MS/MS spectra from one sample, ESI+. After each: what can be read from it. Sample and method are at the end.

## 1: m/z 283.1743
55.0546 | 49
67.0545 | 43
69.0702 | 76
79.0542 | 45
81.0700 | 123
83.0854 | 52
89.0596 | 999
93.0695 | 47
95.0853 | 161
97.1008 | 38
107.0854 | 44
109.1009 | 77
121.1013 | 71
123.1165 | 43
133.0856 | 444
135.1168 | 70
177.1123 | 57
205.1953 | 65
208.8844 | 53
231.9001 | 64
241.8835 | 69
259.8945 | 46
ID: Ion formula C12H27O7+; adduct and structure open. Class: Organooxygen compounds. May be an in-source fragment. Retention 445 s.
Fragment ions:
- 55.0546 C4H7+
- 67.0545 C5H7+
- 69.0702 C5H9+
- 79.0542 C6H7+
- 81.0700 C6H9+
- 83.0854 C6H11+
- 89.0596 C4H9O2+
- 93.0695 C7H9+
- 95.0853 C7H11+
- 107.0854 C8H11+
- 109.1009 C8H13+
- 121.1013 C9H13+
- 123.1165 C9H15+
- 133.0856 C6H13O3+
- 135.1168 C10H15+
- 177.1123 C8H17O4+

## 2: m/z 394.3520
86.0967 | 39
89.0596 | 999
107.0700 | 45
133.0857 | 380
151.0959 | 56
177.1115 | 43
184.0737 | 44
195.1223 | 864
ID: Likely formula C21H44O5 ([M+NH4]+, ion C21H48NO5+). Class: Organooxygen compounds. Retention 447 s.
Fragment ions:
- 107.0700 C4H11O3+
- 151.0959 C6H15O4+
- 195.1223 C8H19O5+
Structure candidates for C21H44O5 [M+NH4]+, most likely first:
- 2-[2-[2-(2-tridecoxyethoxy)ethoxy]ethoxy]ethanol, CCCCCCCCCCCCCOCCOCCOCCOCCO: 0.13
- 2-[2-[2-(2-tridecan-7-yloxyethoxy)ethoxy]ethoxy]ethanol, CCCCCCC(CCCCCC)OCCOCCOCCOCCO: 0.06
- CCCCCCCCCCCC(C)OCCOCCOCCOCCO (in silico): 0.04
- something else: 0.77

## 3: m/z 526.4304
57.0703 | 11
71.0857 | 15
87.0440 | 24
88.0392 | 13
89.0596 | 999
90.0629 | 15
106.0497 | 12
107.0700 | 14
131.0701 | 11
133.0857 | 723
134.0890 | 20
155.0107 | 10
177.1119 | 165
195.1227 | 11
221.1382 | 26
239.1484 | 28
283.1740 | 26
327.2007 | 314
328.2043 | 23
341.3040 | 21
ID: Likely formula C27H56O8 ([M+NH4]+, ion C27H60NO8+). Class: Organooxygen compounds. Retention 443 s.
Fragment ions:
- 327.2007 C14H31O8+
Structure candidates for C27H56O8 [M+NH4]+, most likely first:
- CCCCCCCCCCCCCOCCOCCOCCOCCOCCOCCOCCO: 0.19
- CCCCCCCCCCCC(C)OCCOCCOCCOCCOCCOCCOCCO (in silico): 0.10
- something else: 0.71

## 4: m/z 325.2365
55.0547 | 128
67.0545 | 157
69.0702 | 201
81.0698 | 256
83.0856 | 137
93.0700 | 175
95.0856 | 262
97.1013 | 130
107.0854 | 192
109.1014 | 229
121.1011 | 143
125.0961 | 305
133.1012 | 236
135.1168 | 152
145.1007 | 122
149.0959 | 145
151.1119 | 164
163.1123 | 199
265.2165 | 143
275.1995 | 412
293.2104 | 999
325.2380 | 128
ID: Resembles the [M+H-H2O]+ spectrum of FA 18:2;O3 (m/z 311.2217); the precursor differs by +CH2. Ion formula C19H33O4+. The link is tentative. Retention 441 s.
Fragment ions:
- 55.0547 C4H7+
- 67.0545 C5H7+
- 69.0702 C5H9+
- 81.0698 C6H9+
- 83.0856 C6H11+
- 93.0700 C7H9+
- 95.0856 C7H11+
- 97.1013 C7H13+
- 107.0854 C8H11+
- 109.1014 C8H13+
- 121.1011 C9H13+
- 125.0961 C8H13O+
- 133.1012 C10H13+
- 135.1168 C10H15+
- 145.1007 C11H13+
- 149.0959 C10H13O+
- 151.1119 C10H15O+
- 163.1123 C11H15O+
- 275.1995 C18H27O2+ (CH6O2 lost)
- 293.2104 C18H29O3+ (CH4O lost)
- 325.2380 C19H33O4+ (precursor)

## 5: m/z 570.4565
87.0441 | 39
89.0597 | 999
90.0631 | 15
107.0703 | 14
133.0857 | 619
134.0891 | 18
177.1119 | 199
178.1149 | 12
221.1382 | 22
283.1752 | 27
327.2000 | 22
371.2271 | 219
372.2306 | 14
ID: Likely formula C29H60O9 ([M+NH4]+, ion C29H64NO9+). Class: Organooxygen compounds. Retention 442 s.
Fragment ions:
- 89.0597 C4H9O2+
- 133.0857 C6H13O3+
- 177.1119 C8H17O4+
- 371.2271 C16H35O9+
Structure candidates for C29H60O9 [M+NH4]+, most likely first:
- CCCCCCCCCCCC(C)OCCOCCOCCOCCOCCOCCOCCOCCO: 0.26
- CCCCCCCCCCCCCOCCOCCOCCOCCOCCOCCOCCOCCO: 0.14
- CCCCCCCCCCC(CC)OCCOCCOCCOCCOCCOCCOCCOCCO (in silico): 0.04
- CCCCCCC(CCCCCC)OCCOCCOCCOCCOCCOCCOCCOCCO (in silico): 0.03
- something else: 0.53

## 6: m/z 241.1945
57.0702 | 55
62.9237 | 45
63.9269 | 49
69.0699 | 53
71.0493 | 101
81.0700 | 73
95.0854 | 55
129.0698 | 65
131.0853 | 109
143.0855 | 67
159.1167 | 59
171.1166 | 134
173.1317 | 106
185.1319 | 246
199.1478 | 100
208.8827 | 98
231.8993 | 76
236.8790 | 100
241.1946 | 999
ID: Ion formula C18H25+; adduct and structure open. Retention 453 s.
Fragment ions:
- 57.0702 C4H9+
- 69.0699 C5H9+
- 81.0700 C6H9+
- 95.0854 C7H11+
- 129.0698 C10H9+
- 131.0853 C10H11+
- 143.0855 C11H11+ (C7H14 lost)
- 159.1167 C12H15+ (C6H10 lost)
- 171.1166 C13H15+ (C5H10 lost)
- 173.1317 C13H17+ (C5H8 lost)
- 185.1319 C14H17+ (C4H8 lost)
- 199.1478 C15H19+ (C3H6 lost)
- 241.1946 C18H25+ (precursor)

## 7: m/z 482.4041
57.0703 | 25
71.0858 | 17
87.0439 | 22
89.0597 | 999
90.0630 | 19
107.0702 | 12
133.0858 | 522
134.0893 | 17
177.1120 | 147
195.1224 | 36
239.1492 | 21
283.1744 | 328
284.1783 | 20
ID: Likely formula C25H52O7 ([M+NH4]+, ion C25H56NO7+). Class: Organooxygen compounds. Retention 442 s.
Fragment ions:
- 283.1744 C12H27O7+
Structure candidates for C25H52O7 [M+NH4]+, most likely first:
- CCCCCCCCCCCCCOCCOCCOCCOCCOCCOCCO: 0.28
- CCCCCCCCCCCC(C)OCCOCCOCCOCCOCCOCCO (in silico): 0.06
- something else: 0.66

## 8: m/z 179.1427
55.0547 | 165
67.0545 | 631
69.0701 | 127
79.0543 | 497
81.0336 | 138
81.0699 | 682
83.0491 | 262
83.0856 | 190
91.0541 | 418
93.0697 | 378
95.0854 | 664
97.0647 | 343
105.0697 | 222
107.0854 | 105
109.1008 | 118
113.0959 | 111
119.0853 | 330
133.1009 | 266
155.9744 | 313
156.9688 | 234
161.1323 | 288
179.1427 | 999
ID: Ion formula C12H19O+; adduct and structure open. Retention 449 s.
Fragment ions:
- 55.0547 C4H7+
- 67.0545 C5H7+
- 69.0701 C5H9+
- 79.0543 C6H7+
- 81.0336 C5H5O+ (C7H14 lost)
- 81.0699 C6H9+ (C6H10O lost)
- 83.0491 C5H7O+ (C7H12 lost)
- 83.0856 C6H11+ (C6H8O lost)
- 91.0541 C7H7+ (C5H12O lost)
- 93.0697 C7H9+ (C5H10O lost)
- 95.0854 C7H11+ (C5H8O lost)
- 97.0647 C6H9O+ (C6H10 lost)
- 105.0697 C8H9+ (C4H10O lost)
- 107.0854 C8H11+ (C4H8O lost)
- 109.1008 C8H13+ (C4H6O lost)
- 113.0959 C7H13O+ (C5H6 lost)
- 119.0853 C9H11+ (C3H8O lost)
- 133.1009 C10H13+ (C2H6O lost)
- 161.1323 C12H17+ (H2O lost)
- 179.1427 C12H19O+ (precursor)

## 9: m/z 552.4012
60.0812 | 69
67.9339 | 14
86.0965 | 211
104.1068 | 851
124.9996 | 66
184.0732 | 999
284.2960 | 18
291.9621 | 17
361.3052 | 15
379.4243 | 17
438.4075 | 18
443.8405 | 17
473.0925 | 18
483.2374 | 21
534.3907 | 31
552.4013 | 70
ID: Level 3: LPC 20:0 | C28H58NO7P | [M+H]+. Retention 452 s.
Fragment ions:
- 60.0812 C3H10N+
- 86.0965 C5H12N+
- 104.1068 C5H14NO+
- 124.9996 C2H6O4P+
- 184.0732 C5H15NO4P+
- 552.4013 C28H59NO7P+ (precursor)

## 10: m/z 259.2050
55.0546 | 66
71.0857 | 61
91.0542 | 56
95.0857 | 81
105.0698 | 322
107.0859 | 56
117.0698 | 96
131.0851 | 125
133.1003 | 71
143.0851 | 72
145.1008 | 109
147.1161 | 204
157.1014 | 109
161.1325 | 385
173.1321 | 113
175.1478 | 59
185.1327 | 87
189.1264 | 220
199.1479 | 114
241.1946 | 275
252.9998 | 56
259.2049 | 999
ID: Ion formula C18H27O+; adduct and structure open. Class: Fatty Acyls. Retention 451 s.
Fragment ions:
- 55.0546 C4H7+
- 71.0857 C5H11+
- 91.0542 C7H7+
- 95.0857 C7H11+
- 105.0698 C8H9+
- 107.0859 C8H11+
- 117.0698 C9H9+
- 131.0851 C10H11+
- 133.1003 C10H13+
- 143.0851 C11H11+
- 145.1008 C11H13+
- 147.1161 C11H15+
- 157.1014 C12H13+
- 161.1325 C12H17+ (C6H10O lost)
- 173.1321 C13H17+ (C5H10O lost)
- 175.1478 C13H19+ (C5H8O lost)
- 185.1327 C14H17+ (C4H10O lost)
- 189.1264 C13H17O+ (C5H10 lost)
- 199.1479 C15H19+ (C3H8O lost)
- 241.1946 C18H25+ (H2O lost)
- 259.2049 C18H27O+ (precursor)

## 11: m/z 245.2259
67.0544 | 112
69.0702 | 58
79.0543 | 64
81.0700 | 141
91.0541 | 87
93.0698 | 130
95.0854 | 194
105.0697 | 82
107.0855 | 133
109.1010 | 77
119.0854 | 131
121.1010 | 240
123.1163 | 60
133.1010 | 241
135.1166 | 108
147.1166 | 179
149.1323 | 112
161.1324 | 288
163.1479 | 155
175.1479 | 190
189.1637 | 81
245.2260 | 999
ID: Ion formula C18H29+; adduct and structure open. Retention 444 s.
Fragment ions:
- 67.0544 C5H7+
- 69.0702 C5H9+
- 79.0543 C6H7+
- 81.0700 C6H9+
- 91.0541 C7H7+
- 93.0698 C7H9+
- 95.0854 C7H11+
- 105.0697 C8H9+
- 107.0855 C8H11+
- 109.1010 C8H13+
- 119.0854 C9H11+
- 121.1010 C9H13+
- 123.1163 C9H15+
- 133.1010 C10H13+
- 135.1166 C10H15+
- 147.1166 C11H15+ (C7H14 lost)
- 149.1323 C11H17+ (C7H12 lost)
- 161.1324 C12H17+ (C6H12 lost)
- 163.1479 C12H19+ (C6H10 lost)
- 175.1479 C13H19+ (C5H10 lost)
- 189.1637 C14H21+ (C4H8 lost)
- 245.2260 C18H29+ (precursor)

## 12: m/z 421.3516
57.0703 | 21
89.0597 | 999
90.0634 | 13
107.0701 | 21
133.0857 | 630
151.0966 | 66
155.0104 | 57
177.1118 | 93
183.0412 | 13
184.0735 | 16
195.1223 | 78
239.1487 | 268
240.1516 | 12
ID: Likely formula C23H48O6 ([M+H]+, ion C23H49O6+). Class: Organooxygen compounds. Retention 445 s.
Fragment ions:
- 151.0966 C6H15O4+
- 195.1223 C8H19O5+
- 239.1487 C10H23O6+
Structure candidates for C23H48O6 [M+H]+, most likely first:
- 2-[2-[2-[2-(2-tridecoxyethoxy)ethoxy]ethoxy]ethoxy]ethanol, CCCCCCCCCCCCCOCCOCCOCCOCCOCCO: 0.12
- CCCCCCCCCCCC(C)OCCOCCOCCOCCOCCO (in silico): 0.03
- something else: 0.85

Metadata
Organism: Mus musculus
Acquired on: Q Exactive
Preparation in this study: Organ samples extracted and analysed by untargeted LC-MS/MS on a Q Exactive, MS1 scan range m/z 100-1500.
Run details: material: heart; sex: female
Project: ABX 3D Mouse Plates 22-28
Keywords: 3DMouse
MassIVE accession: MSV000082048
